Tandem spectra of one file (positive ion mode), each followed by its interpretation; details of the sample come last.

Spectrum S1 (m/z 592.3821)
251.178   35% "C19H23+"
252.182   7%
253.191   4%
271.204   4% "C19H27O+"
394.305   5%
574.376   11% "C33H52NO7+ (loss of H2O)"
575.368   6%
576.384   8%
590.367   9%
592.382   100% "C33H54NO8+ (precursor)"
Interpretation: C33H54NO8+; most likely C33H53NO8 as [M+H]+. No structure assigned. Class: Steroids and steroid derivatives. (p = 0.96). Eluted at 2.8 min.

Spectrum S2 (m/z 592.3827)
126.127   6%
251.178   35% "C19H23+"
252.184   6%
269.189   4% "C19H25O+"
394.309   5% "C27H40NO+ (loss of C6H14O7)"
556.360   5% "C33H50NO6+ (loss of 2 H2O)"
574.372   11% "C33H52NO7+ (loss of H2O)"
576.386   9%
590.365   7%
592.383   100% "C33H54NO8+ (precursor)"
Interpretation: C33H54NO8+; most likely C33H53NO8 as [M+H]+. No structure assigned. Class: Steroids and steroid derivatives. (p = 0.94). Eluted at 2.9 min.

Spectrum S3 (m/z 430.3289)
251.178   7%
267.171   6%
269.189   28% "C19H25O+ (loss of C8H19NO2)"
270.197   11%
394.308   8% "C27H40NO+ (loss of 2 H2O)"
412.322   16% "C27H42NO2+ (loss of H2O)"
414.335   19%
415.336   11%
428.317   20%
430.328   100% "C27H44NO3+ (precursor)"
Interpretation: Ion formula C27H44NO3+; adduct and structure open. Class: Steroids and steroid derivatives. (p = 0.99). Eluted at 2.9 min.

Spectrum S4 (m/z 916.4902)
126.128   10%
251.179   87% "C19H23+"
252.183   23%
269.188   11% "C19H25O+"
376.298   10% "C27H38N+"
394.308   39% "C27H40NO+"
395.312   11%
412.320   11% "C27H42NO2+"
898.481   10% "C45H72NO17+ (loss of H2O)"
916.490   100% "C45H74NO18+ (precursor)"
Interpretation: C45H74NO18+; most likely C45H73NO18 as [M+H]+. No structure assigned. Class: Steroids and steroid derivatives. (p = 0.95). Eluted at 2.9 min.
Structure candidates for C45H73NO18 [M+H]+, most likely first: CC1CCC2(NC1)OC1CC3C4CC=C5CC(OC6OC(CO)C(OC7OC(CO)C(O)C(O)C7OC7OC(CO)C(O)C(O)C7O)C(O)C6O)CCC5(C)C4CC(O)C3(C)C1C2C (in silico) 14%; CC1CCC2(NC1)OC1CC3C4CC=C5CC(OC6OC(CO)C(O)C(OC7OC(CO)C(O)C(O)C7O)C6OC6OC(CO)C(O)C(O)C6O)CCC5(C)C4CC(O)C3(C)C1C2C (in silico) 3%; not listed 83%

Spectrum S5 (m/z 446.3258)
175.111   8% "C12H15O+"
239.179   3% "C18H23+"
257.191   5% "C18H25O+ (loss of C9H19NO3)"
285.184   12% "C19H25O2+ (loss of C8H19NO2)"
286.185   6%
287.052   3%
428.315   10% "C27H42NO3+ (loss of H2O)"
432.345   2%
444.309   7%
446.325   100% "C27H44NO4+ (precursor)"
Interpretation: Ion formula C27H44NO4+; adduct and structure open. Class: Steroids and steroid derivatives. May be an in-source fragment. (p = 0.99). Eluted at 3.1 min.

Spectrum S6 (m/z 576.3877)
253.195   13% "C19H25+"
254.198   3%
255.210   6%
271.207   3% "C19H27O+"
433.257   4% "C25H37O6+ (loss of C8H17NO)"
558.380   11% "C33H52NO6+ (loss of H2O)"
559.377   4%
560.387   3%
574.374   6%
576.389   100% "C33H54NO7+ (precursor)"
Interpretation: C33H54NO7+; most likely C33H53NO7 as [M+H]+. No structure assigned. Class: Steroids and steroid derivatives. (p = 0.96). Eluted at 3.4 min.
Structure candidates for C33H53NO7 [M+H]+, most likely first: 3beta-{O-glucopyranosyloxy}-22alphaN-spirosol-5-ene, CC1CCC2(NC1)OC1CC3C4CC=C5CC(OC6OC(CO)C(O)C(O)C6O)CCC5(C)C4CCC3(C)C1C2C 46%; CC1CC(O)C2C(C)C3C(CC4C5CC=C6CC(OC7OC(CO)C(O)C(O)C7O)CCC6(C)C5CCC43C)N2C1 4%; CC1CCC2(NC1)OC1CC3C4CC=C5CC(OC6C(O)C(O)OC(CO)C6O)CCC5(C)C4CCC3(C)C1C2C (in silico) 3%; not listed 47%

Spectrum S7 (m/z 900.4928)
127.039   7%
145.049   10%
147.113   5%
163.061   8% "C6H11O5+"
253.194   24% "C19H25+"
396.326   10% "C27H42NO+"
414.336   9% "C27H44NO2+"
882.484   10% "C45H72NO16+ (loss of H2O)"
883.483   8%
900.494   100% "C45H74NO17+ (precursor)"
Interpretation: C45H74NO17+; most likely C45H73NO17 as [M+H]+. No structure assigned. Class: Steroids and steroid derivatives. (p = 0.97). Eluted at 3.4 min.
Structure candidates for C45H73NO17 [M+H]+, most likely first: CC1CCC2(NC1)OC1CC3C4CC=C5CC(OC6OC(CO)C(OC7OC(CO)C(O)C(O)C7OC7OC(CO)C(O)C(O)C7O)C(O)C6O)CCC5(C)C4CCC3(C)C1C2C (in silico) 8%; CC1CCC2(NC1)OC1CC3C4CC=C5CC(OC6OC(CO)C(O)C(OC7OC(CO)C(O)C(O)C7O)C6OC6OC(CO)C(O)C(O)C6O)CCC5(C)C4CCC3(C)C1C2C (in silico) 6%; CC1CCC2(NC1)OC1CC3C4CC=C5CC(OC6OC(CO)C(O)C(OC7OC(CO)C(O)C(O)C7O)C6OC6OC(C)C(O)C(O)C6(O)O)CCC5(C)C4CCC3(C)C1C2C 3%; not listed 83%

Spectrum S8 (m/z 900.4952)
114.092   4% "C6H12NO+"
127.039   6%
145.049   10%
163.060   5% "C6H11O5+"
253.194   18% "C19H25+"
271.204   6% "C19H27O+"
396.325   6% "C27H42NO+"
414.334   10%
882.481   7% "C45H72NO16+ (loss of H2O)"
900.497   100% "C45H74NO17+ (precursor)"
Interpretation: C45H74NO17+; most likely C45H73NO17 as [M+H]+. No structure assigned. Class: Steroids and steroid derivatives. (p = 0.97). Eluted at 3.4 min.
Structure candidates for C45H73NO17 [M+H]+, most likely first: CC1CCC2(NC1)OC1CC3C4CC=C5CC(OC6OC(CO)C(OC7OC(CO)C(O)C(O)C7OC7OC(CO)C(O)C(O)C7O)C(O)C6O)CCC5(C)C4CCC3(C)C1C2C (in silico) 8%; CC1CCC2(NC1)OC1CC3C4CC=C5CC(OC6OC(CO)C(O)C(OC7OC(CO)C(O)C(O)C7O)C6OC6OC(CO)C(O)C(O)C6O)CCC5(C)C4CCC3(C)C1C2C (in silico) 6%; CC1CCC2(NC1)OC1CC3C4CC=C5CC(OC6OC(CO)C(O)C(OC7OC(CO)C(O)C(O)C7O)C6OC6OC(C)C(O)C(O)C6(O)O)CCC5(C)C4CCC3(C)C1C2C 3%; not listed 83%

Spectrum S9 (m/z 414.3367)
147.116   2%
161.133   4%
253.195   7% "C19H25+ (loss of C8H19NO2)"
255.211   4%
271.206   11% "C19H27O+ (loss of C8H17NO)"
273.221   9%
274.224   2%
396.324   10% "C27H42NO+ (loss of H2O)"
398.342   6%
414.337   100% "C27H44NO2+ (precursor)"
Interpretation: C27H43NO2, [M+H]+: Solasodine or an isomer (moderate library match). CC1CCC2(NC1)OC1CC3C4CC=C5CC(O)CCC5(C)C4CCC3(C)C1C2C. Compound class: Lipids and lipid-like molecules / Steroids and steroid derivatives. Eluted at 3.4 min.

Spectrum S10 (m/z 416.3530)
114.091   2% "C6H12NO+"
159.116   2% "C12H15+"
161.133   11%
255.211   11%
256.214   2%
273.222   25%
274.225   4%
398.342   14% "C27H44NO+ (loss of H2O)"
399.343   5%
416.355   100%
Interpretation: C27H45NO2, [M+H]+: Tomatidine or an isomer (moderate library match). CC1CCC2(NC1)OC1CC3C4CCC5CC(O)CCC5(C)C4CCC3(C)C1C2C. Belongs to Lipids and lipid-like molecules / Steroids and steroid derivatives. Eluted at 3.5 min.

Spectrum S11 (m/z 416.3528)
114.092   2% "C6H12NO+"
126.128   1%
159.116   1% "C12H15+"
161.133   10%
255.211   10%
273.221   22%
274.224   3%
398.342   13% "C27H44NO+ (loss of H2O)"
399.343   3%
416.355   100%
Interpretation: C27H45NO2, seen as [M+H]+. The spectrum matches Tomatidine, CC1CCC2(NC1)OC1CC3C4CCC5CC(O)CCC5(C)C4CCC3(C)C1C2C (MSI level 2). Compound class: Steroids and steroid derivatives. Eluted at 3.5 min.

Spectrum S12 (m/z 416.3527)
114.092   1% "C6H12NO+"
126.128   1%
161.132   7%
255.211   6%
256.214   1%
273.221   16%
274.224   3%
398.341   9% "C27H44NO+ (loss of H2O)"
399.343   2%
416.354   100%
Interpretation: Tentative: Tomatidine (C27H45NO2, [M+H]+), CC1CCC2(NC1)OC1CC3C4CCC5CC(O)CCC5(C)C4CCC3(C)C1C2C, or a close isomer. (Lipids and lipid-like molecules / Steroids and steroid derivatives). Eluted at 3.5 min.

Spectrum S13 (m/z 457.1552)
97.029   20% "C5H5O2+"
115.039   34% "C5H7O3+"
127.039   37%
133.050   29% "C5H9O4+"
145.050   100%
163.060   47% "C6H11O5+"
241.070   11% "C11H13O6+"
259.080   16% "C11H15O7+ (loss of C6H14O7)"
295.101   22% "C11H19O9+ (loss of C6H10O5)"
416.352   8%
Interpretation: Ion formula C17H29O14+; adduct and structure open. Class: Organooxygen compounds. (p = 0.97). Eluted at 3.5 min.

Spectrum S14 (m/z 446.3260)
126.127   2%
175.111   5% "C12H15O+"
239.179   2% "C18H23+"
267.175   3%
285.184   11% "C19H25O2+ (loss of C8H19NO2)"
286.188   2%
428.314   10% "C27H42NO3+ (loss of H2O)"
429.319   4%
444.310   7%
446.326   100% "C27H44NO4+ (precursor)"
Interpretation: Ion formula C27H44NO4+; adduct and structure open. Class: Steroids and steroid derivatives. (p = 0.99). Eluted at 3.6 min.

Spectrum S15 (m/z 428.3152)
114.091   3% "C6H12NO+"
133.101   4% "C10H13+"
267.172   3% "C19H23O+ (loss of C8H19NO2)"
269.187   3%
285.184   11% "C19H25O2+ (loss of C8H17NO)"
286.190   3%
410.303   13% "C27H40NO2+ (loss of H2O)"
411.305   4%
412.316   7%
428.315   100% "C27H42NO3+ (precursor)"
Interpretation: C27H42NO3+; most likely C27H41NO3 as [M+H]+. No structure assigned. Class: Steroids and steroid derivatives. (p = 0.92). Eluted at 3.6 min.
Structure candidates for C27H41NO3 [M+H]+, most likely first: CC1CCC2(NC1)OC1CC3C4C(=O)C=C5CC(O)CCC5(C)C4CCC3(C)C1C2C 22%; CC1CCC2(NC1)OC1CC3C4CCC5=CC(=O)CCC5(C)C4CC(O)C3(C)C1C2C 5%; not listed 73%

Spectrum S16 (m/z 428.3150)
114.090   5% "C6H12NO+"
126.128   4%
133.101   5% "C10H13+"
147.116   5%
269.190   4% "C19H25O+ (loss of C8H17NO2)"
285.185   13% "C19H25O2+ (loss of C8H17NO)"
410.306   13% "C27H40NO2+ (loss of H2O)"
411.306   4%
412.321   6%
428.315   100% "C27H42NO3+ (precursor)"
Interpretation: Ion formula C27H42NO3+; adduct and structure open. Class: Steroids and steroid derivatives. (p = 1.00). Eluted at 3.6 min.

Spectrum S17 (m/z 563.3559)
147.117   10%
161.132   24%
255.211   100%
256.213   24%
273.220   13%
274.223   9%
416.350   10%
435.272   42% "C25H39O6+ (loss of C7H12O2)"
436.276   14%
563.359   10% "C32H51O8+ (precursor)"
Interpretation: Ion formula C32H51O8+; adduct and structure open. Class: Steroids and steroid derivatives. (p = 0.98). Eluted at 3.7 min.

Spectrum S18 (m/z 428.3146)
173.097   3% "C12H13O+"
267.173   14% "C19H23O+ (loss of C8H19NO2)"
268.176   3%
269.189   4% "C19H25O+ (loss of C8H17NO2)"
273.221   3%
285.187   3% "C19H25O2+ (loss of C8H17NO)"
410.305   12% "C27H40NO2+ (loss of H2O)"
412.317   4%
426.298   5%
428.315   100% "C27H42NO3+ (precursor)"
Interpretation: Ion formula C27H42NO3+; adduct and structure open. (p = 1.00). Eluted at 3.7 min.

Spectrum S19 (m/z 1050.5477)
140.107   31% "C8H14NO+"
145.049   23%
163.059   18% "C6H11O5+"
255.211   26%
273.220   20%
414.335   21% "C27H44NO2+"
432.345   30% "C27H46NO3+"
1032.536   32% "C50H82NO21+ (loss of H2O)"
1033.539   17%
1050.547   100% "C50H84NO22+ (precursor)"
Interpretation: C50H84NO22+; most likely C50H83NO22 as [M+H]+. No structure assigned. Class: Steroids and steroid derivatives. (p = 0.96). Eluted at 3.8 min.

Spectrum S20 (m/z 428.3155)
175.111   14% "C12H15O+"
238.171   5%
239.178   10% "C18H23+ (loss of C9H19NO3)"
267.173   5% "C19H23O+ (loss of C8H19NO2)"
273.220   5%
410.305   11% "C27H40NO2+ (loss of H2O)"
416.351   11%
417.355   5%
426.299   3%
428.316   100% "C27H42NO3+ (precursor)"
Interpretation: C27H42NO3+; most likely C27H41NO3 as [M+H]+. No structure assigned. Class: Steroids and steroid derivatives. (p = 0.96). Eluted at 4.1 min.

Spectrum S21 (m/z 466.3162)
158.080   15% "C7H12NO3+"
209.132   13% "C16H17+"
213.163   12% "C16H21+"
227.142   23% "C16H19O+"
319.241   28% "C24H31+ (loss of C2H13NO6)"
337.252   63% "C24H33O+ (loss of C2H11NO5)"
338.254   15%
412.284   100% "C26H38NO3+ (loss of 3 H2O)"
413.287   34%
430.294   13% "C26H40NO4+ (loss of 2 H2O)"
Interpretation: [M+H]+ of C26H43NO6. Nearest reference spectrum glycocholic acid, C(CC(C)C1CCC2C3C(O)CC4CC(O)CCC4(C)C3CC(O)C12C)C(=O)NCC(=O)O; the fit is partial, so an isomer is as likely. Compound class: Steroids and steroid derivatives. Eluted at 4.1 min.

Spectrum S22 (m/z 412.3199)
126.126   10%
147.116   10%
159.116   8% "C12H15+"
161.132   54%
163.114   7%
255.210   44%
273.221   100%
398.340   58%
399.322   7%
412.320   32% "C27H42NO2+ (precursor)"
Interpretation: Ion formula C27H42NO2+; adduct and structure open. Class: Steroids and steroid derivatives. (p = 0.92). Eluted at 4.5 min.

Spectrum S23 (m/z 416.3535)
114.092   2% "C6H12NO+"
161.133   11%
162.135   1%
255.210   11%
256.214   2%
273.221   20%
274.224   4%
398.341   15% "C27H44NO+ (loss of H2O)"
399.342   4%
416.354   100%
Interpretation: Neutral formula C27H45NO2 ([M+H]+); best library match Tomatidine, SMILES CC1CCC2(NC1)OC1CC3C4CCC5CC(O)CCC5(C)C4CCC3(C)C1C2C. (Steroids and steroid derivatives). Eluted at 4.5 min.

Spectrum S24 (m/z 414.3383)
114.091   3%
126.128   3%
161.132   13%
271.206   29% "C19H27O+ (loss of C8H17NO)"
272.208   5%
273.219   3%
396.326   20% "C27H42NO+ (loss of H2O)"
397.327   6%
398.339   3%
414.339   100% "C27H44NO2+ (precursor)"
Interpretation: Level 3: C27H43NO2 | [M+H]+ | Solasodine or isomer | CC1CCC2(NC1)OC1CC3C4CC=C5CC(O)CCC5(C)C4CCC3(C)C1C2C. Class: Lipids and lipid-like molecules / Steroids and steroid derivatives. Eluted at 4.5 min.

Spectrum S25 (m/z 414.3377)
114.091   2%
126.128   2%
161.133   10%
271.206   21% "C19H27O+ (loss of C8H17NO)"
272.209   4%
273.220   2%
396.326   15% "C27H42NO+ (loss of H2O)"
397.326   4%
398.337   2%
414.338   100% "C27H44NO2+ (precursor)"
Interpretation: [M+H]+ of C27H43NO2. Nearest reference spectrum Solasodine, CC1CCC2(NC1)OC1CC3C4CC=C5CC(O)CCC5(C)C4CCC3(C)C1C2C; the fit is partial, so an isomer is as likely. (Steroids and steroid derivatives). Eluted at 4.6 min.

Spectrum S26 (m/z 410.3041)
107.084   6% "C8H11+"
171.081   5% "C12H11O+"
173.096   5% "C12H13O+"
183.115   5% "C14H15+"
239.178   21% "C18H23+ (loss of C9H17NO2)"
267.173   40% "C19H23O+ (loss of C8H17NO)"
268.176   8%
392.293   21% "C27H38NO+ (loss of H2O)"
393.300   10%
410.304   100% "C27H40NO2+ (precursor)"
Interpretation: C27H40NO2+; most likely C27H39NO2 as [M+H]+. No structure assigned. Class: Steroids and steroid derivatives. (p = 0.96). Eluted at 4.8 min.

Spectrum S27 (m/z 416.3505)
119.086   6% "C9H11+"
161.132   21%
255.209   23%
256.210   5%
259.205   5% "C18H27O+ (loss of C9H19NO)"
273.221   48%
274.228   7%
398.339   10% "C27H44NO+ (loss of H2O)"
414.336   24%
416.350   100%
Interpretation: Ion formula C27H46NO2+; adduct and structure open. Class: Steroids and steroid derivatives. (p = 1.00). Eluted at 4.9 min.

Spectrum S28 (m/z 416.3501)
147.116   7%
149.132   5% "C11H17+"
161.133   21%
255.210   27%
256.215   8%
273.221   78%
274.225   17%
398.342   9% "C27H44NO+ (loss of H2O)"
414.335   29%
416.352   100%
Interpretation: Ion formula C27H46NO2+; adduct and structure open. Class: Steroids and steroid derivatives. (p = 1.00). Eluted at 5.0 min.

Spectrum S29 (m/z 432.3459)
133.064   5% "C9H9O+"
140.106   7% "C8H14NO+"
161.131   8%
255.210   7%
273.221   24%
274.226   8%
414.335   31% "C27H44NO2+ (loss of H2O)"
415.338   11%
416.344   4%
432.346   100% "C27H46NO3+ (precursor)"
Interpretation: C27H46NO3+; most likely C27H45NO3 as [M+H]+. No structure assigned. Class: Steroids and steroid derivatives. (p = 0.96). Eluted at 5.0 min.
Structure candidates for C27H45NO3 [M+H]+, most likely first: CC1CNC2(OC3CC4C5CCC6CC(O)CCC6(C)C5CCC4(C)C3C2C)C(O)C1 9%; CC1CNC2C(C)C3C(CC4C5CCC6CC(O)CCC6(C)C5CCC43C)OC2(O)C1 4%; CC1CNC2(CC1O)OC1CC3C4CCC5CC(O)CCC5(C)C4CCC3(C)C1C2C 4%; not listed 83%

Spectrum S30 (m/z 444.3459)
105.069   2% "C8H9+"
133.105   3%
161.132   7%
255.209   7%
301.217   14% "C20H29O2+ (loss of C8H17NO)"
302.223   3%
426.335   9% "C28H44NO2+ (loss of H2O)"
427.337   3%
428.338   2%
444.346   100% "C28H46NO3+ (precursor)"
Interpretation: Ion formula C28H46NO3+; adduct and structure open. Class: Steroids and steroid derivatives. (p = 0.99). Eluted at 5.2 min.

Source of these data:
Sample origin: Solanum lycopersicum
MS platform: maXis
Run details: method: maXis QTOF, C18, positive mode; material: dead petiole
Project: 3D Nightshade MaXis
MassIVE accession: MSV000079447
